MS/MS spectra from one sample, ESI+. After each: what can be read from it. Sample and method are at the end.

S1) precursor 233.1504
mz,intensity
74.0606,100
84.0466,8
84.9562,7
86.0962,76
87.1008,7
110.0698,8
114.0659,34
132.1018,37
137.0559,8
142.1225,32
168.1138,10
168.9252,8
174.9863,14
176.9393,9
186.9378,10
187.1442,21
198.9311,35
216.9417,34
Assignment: Ion C10H21N2O4+, likely [M+H]+ of C10H20N2O4; structure open. Class: Carboxylic acids and derivatives. Estimated probability 0.97. tR 82 s.
Peaks:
74.0606 = C3H8NO+
86.0962 = C5H12N+
132.1018 = C6H14NO2+
137.0559 = C3H9N2O4+ loss of C7H12
142.1225 = C8H16NO+ loss of C2H5NO3
187.1442 = C9H19N2O2+ loss of CH2O2

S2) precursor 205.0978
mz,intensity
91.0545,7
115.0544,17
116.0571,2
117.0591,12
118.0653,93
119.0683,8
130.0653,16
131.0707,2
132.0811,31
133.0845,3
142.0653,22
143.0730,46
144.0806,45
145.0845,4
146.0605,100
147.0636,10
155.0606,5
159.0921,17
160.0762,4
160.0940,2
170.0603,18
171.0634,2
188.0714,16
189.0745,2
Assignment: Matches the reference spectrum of Tryptophan. Formula C11H12N2O2, ion [M+H]+, structure NC(Cc1c[nH]c2ccccc12)C(=O)O. Class: Organoheterocyclic compounds / Indoles and derivatives. tR 145 s.
Peaks:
91.0545 = C7H7+
115.0544 = C9H7+ loss of C2H6N2O2
118.0653 = C8H8N+ loss of C3H5NO2
130.0653 = C9H8N+ indolylmethyl (quinolinium)
132.0811 = C9H10N+ loss of C2H3NO2
142.0653 = C10H8N+ loss of CH5NO2
143.0730 = C10H9N+•
144.0806 = C10H10N+ loss of CH3NO2
146.0605 = C9H8NO+ loss of C2H5NO
159.0921 = C10H11N2+ tryptophan immonium
170.0603 = C11H8NO+ loss of H2O + NH3
188.0714 = C11H10NO2+ loss of NH3

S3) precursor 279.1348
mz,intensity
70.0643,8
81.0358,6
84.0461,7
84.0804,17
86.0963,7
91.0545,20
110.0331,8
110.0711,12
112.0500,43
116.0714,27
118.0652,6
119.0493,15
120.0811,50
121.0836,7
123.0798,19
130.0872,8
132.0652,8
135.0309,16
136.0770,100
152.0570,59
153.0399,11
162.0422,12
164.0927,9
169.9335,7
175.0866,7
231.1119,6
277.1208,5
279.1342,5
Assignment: Ion C14H19N2O4+, likely [M+H]+ of C14H18N2O4; structure open. Class: Carboxylic acids and derivatives. Estimated probability 0.95. tR 155 s.
Peaks:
84.0804 = C5H10N+
86.0963 = C5H12N+
91.0545 = C7H7+
116.0714 = C5H10NO2+
118.0652 = C8H8N+
119.0493 = C8H7O+
120.0811 = C8H10N+
130.0872 = C6H12NO2+
132.0652 = C5H10NO3+
136.0770 = C8H10NO+
162.0422 = C8H6N2O2+•
164.0927 = C6H14NO4+
175.0866 = C10H11N2O+
279.1342 = C14H19N2O4+ precursor
Candidates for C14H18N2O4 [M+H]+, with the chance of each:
0.30 tyrosyl-proline, NC(Cc1ccc(O)cc1)C(=O)N1CCCC1C(=O)O
0.70 none of these

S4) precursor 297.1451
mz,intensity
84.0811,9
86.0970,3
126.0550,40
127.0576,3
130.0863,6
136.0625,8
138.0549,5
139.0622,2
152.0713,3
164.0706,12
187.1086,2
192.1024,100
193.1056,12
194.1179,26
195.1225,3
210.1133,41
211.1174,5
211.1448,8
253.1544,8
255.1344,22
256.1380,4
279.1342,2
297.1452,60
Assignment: Ion C14H21N2O5+, likely [M+H]+ of C14H20N2O5; structure open. Class: Carboxylic acids and derivatives. Estimated probability 0.97. tR 156 s.
Peaks:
84.0811 = C5H10N+
126.0550 = C6H8NO2+
130.0863 = C6H12NO2+
138.0549 = C7H8NO2+
164.0706 = C9H10NO2+
192.1024 = C11H14NO2+
194.1179 = C11H16NO2+
210.1133 = C11H16NO3+ loss of C3H5NO2
211.1448 = C11H19N2O2+ loss of C3H2O3
253.1544 = C13H21N2O3+ loss of CO2
255.1344 = C12H19N2O4+ loss of C2H2O
297.1452 = C14H21N2O5+ precursor
Candidates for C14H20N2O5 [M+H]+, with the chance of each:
0.13 CC(=O)NC(CCCCn1cc(O)c(=O)cc1C)C(=O)O (in silico)
0.04 CC(=O)NC(CCCCn1ccc(=O)c(O)c1C)C(=O)O (in silico)
0.03 CC(=O)NC(CCCCn1c(C)cc(O)cc1=O)C(=O)O (in silico)
0.80 none of these

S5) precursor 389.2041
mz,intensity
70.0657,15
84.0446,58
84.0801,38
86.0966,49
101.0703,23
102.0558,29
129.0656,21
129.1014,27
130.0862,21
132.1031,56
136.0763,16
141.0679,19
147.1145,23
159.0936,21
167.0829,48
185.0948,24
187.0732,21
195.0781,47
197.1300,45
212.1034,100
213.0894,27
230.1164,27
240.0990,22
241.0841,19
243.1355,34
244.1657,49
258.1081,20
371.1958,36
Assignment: Ion C16H29N4O7+, likely [M+H]+ of C16H28N4O7; structure open. Estimated probability 0.93. tR 165 s.
Peaks:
70.0657 = C4H8N+
84.0446 = C4H6NO+
84.0801 = C5H10N+
86.0966 = C5H12N+
101.0703 = C4H9N2O+
102.0558 = C4H8NO2+
129.0656 = C5H9N2O2+
130.0862 = C6H12NO2+
132.1031 = C6H14NO2+
136.0763 = C8H10NO+
167.0829 = C8H11N2O2+
185.0948 = C11H11N3+•
197.1300 = C10H17N2O2+
212.1034 = C9H14N3O3+
213.0894 = C12H11N3O+•
240.0990 = C10H14N3O4+
243.1355 = C11H19N2O4+
244.1657 = C11H22N3O3+

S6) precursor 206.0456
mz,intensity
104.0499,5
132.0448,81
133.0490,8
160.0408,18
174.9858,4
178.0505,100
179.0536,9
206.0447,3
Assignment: Putatively xanthurenic acid (C10H7NO4, [M+H]+): c12nc(C(=O)O)cc(O)c1cccc2O. Belongs to Quinolines and derivatives. tR 166 s.
Peaks:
104.0499 = C7H6N+
132.0448 = C8H6NO+ loss of C2H2O3
160.0408 = C9H6NO2+ loss of CH2O2
178.0505 = C9H8NO3+ loss of CO
206.0447 = C10H8NO4+ precursor

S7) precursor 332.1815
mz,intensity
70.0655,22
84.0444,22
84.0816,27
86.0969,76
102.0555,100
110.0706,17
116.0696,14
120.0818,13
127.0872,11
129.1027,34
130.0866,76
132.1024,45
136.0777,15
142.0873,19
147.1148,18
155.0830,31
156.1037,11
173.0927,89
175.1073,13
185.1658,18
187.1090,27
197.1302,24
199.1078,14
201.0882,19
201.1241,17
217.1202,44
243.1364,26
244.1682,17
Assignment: Ion C14H26N3O6+, likely [M+H]+ of C14H25N3O6; structure open. Estimated probability 0.96. tR 166 s.
Peaks:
70.0655 = C4H8N+
84.0444 = C4H6NO+
84.0816 = C5H10N+
86.0969 = C5H12N+
102.0555 = C4H8NO2+
120.0818 = C8H10N+
127.0872 = C6H11N2O+
129.1027 = C6H13N2O+
130.0866 = C6H12NO2+
132.1024 = C6H14NO2+
142.0873 = C7H12NO2+
173.0927 = C7H13N2O3+
175.1073 = C7H15N2O3+
185.1658 = C10H21N2O+
187.1090 = C8H15N2O3+
199.1078 = C9H15N2O3+
201.0882 = C8H13N2O4+
201.1241 = C9H17N2O3+
243.1364 = C14H17N3O+•
Candidates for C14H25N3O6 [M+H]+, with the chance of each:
0.08 Glu-Ala-Ile, CCC(C)C(NC(=O)C(C)NC(=O)C(N)CCC(=O)O)C(=O)O
0.03 Glu-Ala-Leu, CC(C)CC(NC(=O)C(C)NC(=O)C(N)CCC(=O)O)C(=O)O
0.89 none of these

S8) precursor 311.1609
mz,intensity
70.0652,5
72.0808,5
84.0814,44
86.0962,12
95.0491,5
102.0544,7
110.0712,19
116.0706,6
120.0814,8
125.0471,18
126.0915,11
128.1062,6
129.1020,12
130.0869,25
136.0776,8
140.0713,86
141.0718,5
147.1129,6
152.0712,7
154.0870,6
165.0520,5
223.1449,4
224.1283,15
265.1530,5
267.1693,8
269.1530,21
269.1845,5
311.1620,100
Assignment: Ion C15H23N2O5+, likely [M+H]+ of C15H22N2O5; structure open. Class: Carboxylic acids and derivatives. Estimated probability 0.90. tR 168 s.
Peaks:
70.0652 = C4H8N+
72.0808 = C4H10N+
84.0814 = C5H10N+
86.0962 = C5H12N+
95.0491 = C6H7O+
102.0544 = C4H8NO2+
116.0706 = C5H10NO2+
120.0814 = C8H10N+
125.0471 = C6H7NO2+•
126.0915 = C7H12NO+
129.1020 = C6H13N2O+
130.0869 = C6H12NO2+
140.0713 = C7H10NO2+
147.1129 = C6H15N2O2+
152.0712 = C8H10NO2+
154.0870 = C8H12NO2+
165.0520 = C4H9N2O5+
223.1449 = C12H19N2O2+ loss of C3H4O3
224.1283 = C12H18NO3+ loss of C3H5NO2
311.1620 = C15H23N2O5+ precursor
Candidates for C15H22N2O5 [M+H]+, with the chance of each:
0.07 COc1cn(CCCCC(NC(C)=O)C(=O)O)c(C)cc1=O (in silico)
0.03 CCc1c(O)c(=O)ccn1CCCCC(NC(C)=O)C(=O)O (in silico)
0.90 none of these

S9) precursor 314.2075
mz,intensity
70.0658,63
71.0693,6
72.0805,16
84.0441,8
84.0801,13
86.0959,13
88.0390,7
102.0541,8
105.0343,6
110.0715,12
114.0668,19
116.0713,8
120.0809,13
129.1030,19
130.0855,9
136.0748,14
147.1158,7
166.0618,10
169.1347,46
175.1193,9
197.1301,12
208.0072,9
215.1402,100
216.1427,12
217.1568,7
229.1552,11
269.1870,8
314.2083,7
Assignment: Ion C15H28N3O4+, likely [M+H]+ of C15H27N3O4; structure open. Estimated probability 0.93. tR 173 s.
Peaks:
70.0658 = C4H8N+
72.0805 = C4H10N+
84.0441 = C4H6NO+
84.0801 = C5H10N+
86.0959 = C5H12N+
88.0390 = C3H6NO2+
105.0343 = C7H5O+
110.0715 = C5H8N3+
114.0668 = C4H8N3O+
116.0713 = C5H10NO2+
120.0809 = C8H10N+
129.1030 = C6H13N2O+
166.0618 = C7H8N3O2+
169.1347 = C9H17N2O+
197.1301 = C10H17N2O2+
215.1402 = C10H19N2O3+ loss of C5H9NO
229.1552 = C11H21N2O3+ loss of C4H7NO
269.1870 = C14H25N2O3+ loss of CH3NO
314.2083 = C15H28N3O4+ precursor
Candidates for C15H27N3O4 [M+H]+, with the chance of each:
0.21 Val-Pro-Val, CC(C)C(N)C(=O)N1CCCC1C(=O)NC(C(=O)O)C(C)C
0.06 Pro-Val-Val, CC(C)C(NC(=O)C(NC(=O)C1CCCN1)C(C)C)C(=O)O
0.73 none of these

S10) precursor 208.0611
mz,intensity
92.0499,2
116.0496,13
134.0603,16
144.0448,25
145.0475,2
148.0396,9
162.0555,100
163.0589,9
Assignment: Ion formula C10H10NO4+; adduct and structure open. Class: Indoles and derivatives. Estimated probability 1.00. tR 176 s.
Peaks:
116.0496 = C8H6N+ loss of C2H4O4
134.0603 = C8H8NO+ loss of C2H2O3
144.0448 = C9H6NO+ loss of CH2O2 + H2O
148.0396 = C8H6NO2+ loss of C2H4O2
162.0555 = C9H8NO2+ loss of CH2O2

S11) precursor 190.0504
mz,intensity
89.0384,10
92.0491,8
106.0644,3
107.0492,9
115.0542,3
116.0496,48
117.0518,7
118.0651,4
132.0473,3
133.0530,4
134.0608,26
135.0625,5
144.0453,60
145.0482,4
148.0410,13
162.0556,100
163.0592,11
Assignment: Ion formula C10H8NO3+; adduct and structure open. Class: Quinolines and derivatives. Estimated probability 1.00. tR 176 s.
Peaks:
89.0384 = C7H5+
92.0491 = C6H6N+ loss of C4H2O3
107.0492 = C7H7O+ loss of C3HNO2
116.0496 = C8H6N+ loss of C2H2O3
118.0651 = C8H8N+ loss of C2O3
134.0608 = C8H8NO+ loss of C2O2
144.0453 = C9H6NO+ loss of CH2O2
162.0556 = C9H8NO2+ loss of CO

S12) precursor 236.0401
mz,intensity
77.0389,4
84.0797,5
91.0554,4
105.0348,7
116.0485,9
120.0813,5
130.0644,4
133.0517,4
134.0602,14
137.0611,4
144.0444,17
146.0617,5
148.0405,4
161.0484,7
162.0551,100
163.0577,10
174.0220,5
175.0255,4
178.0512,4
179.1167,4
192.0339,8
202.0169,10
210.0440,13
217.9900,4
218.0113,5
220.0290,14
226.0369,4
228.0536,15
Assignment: Not annotated. tR 177 s.

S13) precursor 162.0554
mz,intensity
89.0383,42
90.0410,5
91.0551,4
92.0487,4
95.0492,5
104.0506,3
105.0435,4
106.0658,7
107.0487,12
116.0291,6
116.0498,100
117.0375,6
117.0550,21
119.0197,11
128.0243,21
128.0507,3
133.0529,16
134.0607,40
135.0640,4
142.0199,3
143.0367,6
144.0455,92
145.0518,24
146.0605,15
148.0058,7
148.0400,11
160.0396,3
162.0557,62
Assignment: Ion formula C9H8NO2+; adduct and structure open. Class: Quinolines and derivatives. Estimated probability 1.00. tR 178 s.
Peaks:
89.0383 = C7H5+ loss of C2H3NO2
91.0551 = C7H7+ loss of C2HNO2
95.0492 = C6H7O+ loss of C3HNO
106.0658 = C7H8N+ loss of C2O2
107.0487 = C7H7O+ loss of C2HNO
116.0498 = C8H6N+ loss of CH2O2
133.0529 = C8H7NO+•
134.0607 = C8H8NO+ loss of CO
144.0455 = C9H6NO+ loss of H2O
148.0400 = C8H6NO2+ loss of CH2
162.0557 = C9H8NO2+ precursor

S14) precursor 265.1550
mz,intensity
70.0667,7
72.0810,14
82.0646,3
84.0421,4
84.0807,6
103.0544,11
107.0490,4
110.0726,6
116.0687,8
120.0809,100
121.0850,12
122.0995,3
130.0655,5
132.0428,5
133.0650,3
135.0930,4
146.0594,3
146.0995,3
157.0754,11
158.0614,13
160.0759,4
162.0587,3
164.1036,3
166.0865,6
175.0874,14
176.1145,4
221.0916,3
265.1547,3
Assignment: Ion C14H21N2O3+, likely [M+H]+ of C14H20N2O3; structure open. Class: Carboxylic acids and derivatives. Estimated probability 0.96. tR 186 s.
Peaks:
72.0810 = C4H10N+
84.0807 = C5H10N+
103.0544 = C8H7+
120.0809 = C8H10N+
130.0655 = C9H8N+
135.0930 = C8H11N2+
166.0865 = C9H12NO2+ loss of C5H9NO
175.0874 = C10H11N2O+ loss of C4H10O2
265.1547 = C14H21N2O3+ precursor
Candidates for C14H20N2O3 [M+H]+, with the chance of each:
0.15 Phenylalanylvaline, CC(C)C(NC(=O)C(N)Cc1ccccc1)C(=O)O
0.04 Valylphenylalanine, CC(C)C(N)C(=O)NC(Cc1ccccc1)C(=O)O
0.81 none of these

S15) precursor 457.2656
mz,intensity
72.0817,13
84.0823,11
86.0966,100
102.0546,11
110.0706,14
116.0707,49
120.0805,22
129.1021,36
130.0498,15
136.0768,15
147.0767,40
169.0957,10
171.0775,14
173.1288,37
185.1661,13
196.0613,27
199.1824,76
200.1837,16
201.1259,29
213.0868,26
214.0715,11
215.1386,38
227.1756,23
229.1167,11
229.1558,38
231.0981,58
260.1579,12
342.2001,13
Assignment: Ion C21H37N4O7+, likely [M+H]+ of C21H36N4O7; structure open. Estimated probability 0.94. tR 191 s.
Peaks:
72.0817 = C4H10N+
86.0966 = C5H12N+
102.0546 = C4H8NO2+
110.0706 = C5H8N3+
116.0707 = C5H10NO2+
120.0805 = C8H10N+
129.1021 = C6H13N2O+
130.0498 = C5H8NO3+
136.0768 = C8H10NO+
147.0767 = C5H11N2O3+
171.0775 = C7H11N2O3+
173.1288 = C8H17N2O2+
185.1661 = C10H21N2O+
196.0613 = C9H10NO4+
201.1259 = C12H15N3+•
213.0868 = C9H13N2O4+
214.0715 = C9H12NO5+
227.1756 = C12H23N2O2+
229.1558 = C11H21N2O3+
231.0981 = C9H15N2O5+

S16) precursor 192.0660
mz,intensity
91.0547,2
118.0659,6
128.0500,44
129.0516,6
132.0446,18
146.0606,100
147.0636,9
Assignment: Putatively (2-oxo-2,3-dihydro-1H-indol-3-yl)acetic acid (C10H9NO3, [M+H]+): O=C(O)CC1C(O)=Nc2ccccc21 The spectrum does not separate it from 2-oxo-1,2,3,4-tetrahydroquinoline-4-carboxylic acid (O=C1CC(C(=O)O)c2ccccc2N1). Class: Organoheterocyclic compounds > Indoles and derivatives. tR 195 s.
Peaks:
91.0547 = C7H7+
118.0659 = C8H8N+ loss of C2H2O3
128.0500 = C9H6N+ loss of CH2O2 + H2O
132.0446 = C8H6NO+ loss of C2H4O2
146.0606 = C9H8NO+ loss of CH2O2

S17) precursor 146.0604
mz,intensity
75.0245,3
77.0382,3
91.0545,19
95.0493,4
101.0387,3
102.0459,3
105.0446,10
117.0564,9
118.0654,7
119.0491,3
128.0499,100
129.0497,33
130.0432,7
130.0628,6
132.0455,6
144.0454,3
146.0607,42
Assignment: Ion formula C9H8NO+; adduct and structure open. Class: Isoquinolines and derivatives. May be an in-source fragment. Estimated probability 1.00. tR 196 s.
Peaks:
91.0545 = C7H7+ loss of C2HNO
118.0654 = C8H8N+ loss of CO
128.0499 = C9H6N+ loss of H2O
132.0455 = C8H6NO+ loss of CH2
146.0607 = C9H8NO+ precursor

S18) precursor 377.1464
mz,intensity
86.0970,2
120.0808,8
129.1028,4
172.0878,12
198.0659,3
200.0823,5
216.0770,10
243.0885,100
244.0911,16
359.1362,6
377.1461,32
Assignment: Tentative: Riboflavin (C17H20N4O6, [M+H]+), Cc1cc2nc3c(=O)[nH]c(=O)nc-3n(CC(O)C(O)C(O)CO)c2cc1C, or a close isomer. Class: Pteridines and derivatives. tR 197 s.
Peaks:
172.0878 = C10H10N3+
198.0659 = C11H8N3O+
200.0823 = C11H10N3O+
243.0885 = C12H11N4O2+
359.1362 = C17H19N4O5+ loss of H2O
377.1461 = C17H21N4O6+ precursor

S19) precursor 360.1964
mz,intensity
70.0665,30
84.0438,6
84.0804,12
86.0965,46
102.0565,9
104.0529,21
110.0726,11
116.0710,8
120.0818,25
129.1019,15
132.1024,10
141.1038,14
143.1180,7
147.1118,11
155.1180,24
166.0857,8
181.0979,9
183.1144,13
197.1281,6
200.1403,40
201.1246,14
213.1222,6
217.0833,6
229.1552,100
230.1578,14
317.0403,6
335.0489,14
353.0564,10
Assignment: Ion C16H30N3O4S+, likely [M+H]+ of C16H29N3O4S; structure open. Estimated probability 0.90. tR 201 s.
Peaks:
84.0438 = C4H6NO+
84.0804 = C5H10N+
86.0965 = C5H12N+
104.0529 = C4H10NS+
116.0710 = C5H10NO2+
120.0818 = C8H10N+
129.1019 = C6H13N2O+
132.1024 = C6H14NO2+
143.1180 = C7H15N2O+
155.1180 = C8H15N2O+
181.0979 = C9H13N2O2+
183.1144 = C9H15N2O2+
197.1281 = C10H17N2O2+
200.1403 = C9H18N3O2+
201.1246 = C9H17N2O3+
229.1552 = C11H21N2O3+
Candidates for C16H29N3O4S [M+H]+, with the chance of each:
0.10 Met-Pro-Ile, CCC(C)C(NC(=O)C1CCCN1C(=O)C(N)CCSC)C(=O)O
0.05 Met-Pro-Leu, CSCCC(N)C(=O)N1CCCC1C(=O)NC(CC(C)C)C(=O)O
0.85 none of these

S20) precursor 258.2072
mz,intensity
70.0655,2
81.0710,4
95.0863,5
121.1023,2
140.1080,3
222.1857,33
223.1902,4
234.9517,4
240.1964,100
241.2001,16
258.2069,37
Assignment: Ion C14H28NO3+, likely [M+H]+ of C14H27NO3; structure open. Estimated probability 0.94. tR 203 s.
Peaks:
95.0863 = C7H11+
222.1857 = C14H24NO+ loss of 2 H2O
240.1964 = C14H26NO2+ loss of H2O
258.2069 = C14H28NO3+ precursor
Candidates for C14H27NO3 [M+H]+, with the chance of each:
0.21 CC1NC(CCCCCCCC(=O)O)CCC1O
0.79 none of these

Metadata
Organism or sample type: Mus musculus
Acquired on: maXis
Preparation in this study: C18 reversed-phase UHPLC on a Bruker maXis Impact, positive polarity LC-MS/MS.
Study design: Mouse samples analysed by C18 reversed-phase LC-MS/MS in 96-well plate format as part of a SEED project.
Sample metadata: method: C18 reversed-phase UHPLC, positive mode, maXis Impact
Dataset: SEED - select analysis files
Tags: SEED
